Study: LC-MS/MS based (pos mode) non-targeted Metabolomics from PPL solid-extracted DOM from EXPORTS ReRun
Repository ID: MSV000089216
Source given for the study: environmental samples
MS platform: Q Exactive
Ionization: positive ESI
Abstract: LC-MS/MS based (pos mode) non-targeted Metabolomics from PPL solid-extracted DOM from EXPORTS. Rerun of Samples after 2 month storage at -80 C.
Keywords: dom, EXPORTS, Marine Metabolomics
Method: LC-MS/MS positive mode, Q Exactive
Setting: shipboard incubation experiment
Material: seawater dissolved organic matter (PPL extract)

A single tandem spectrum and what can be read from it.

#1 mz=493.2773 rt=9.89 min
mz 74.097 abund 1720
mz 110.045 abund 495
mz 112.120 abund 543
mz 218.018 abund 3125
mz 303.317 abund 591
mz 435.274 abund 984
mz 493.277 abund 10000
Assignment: No confident match or formula.
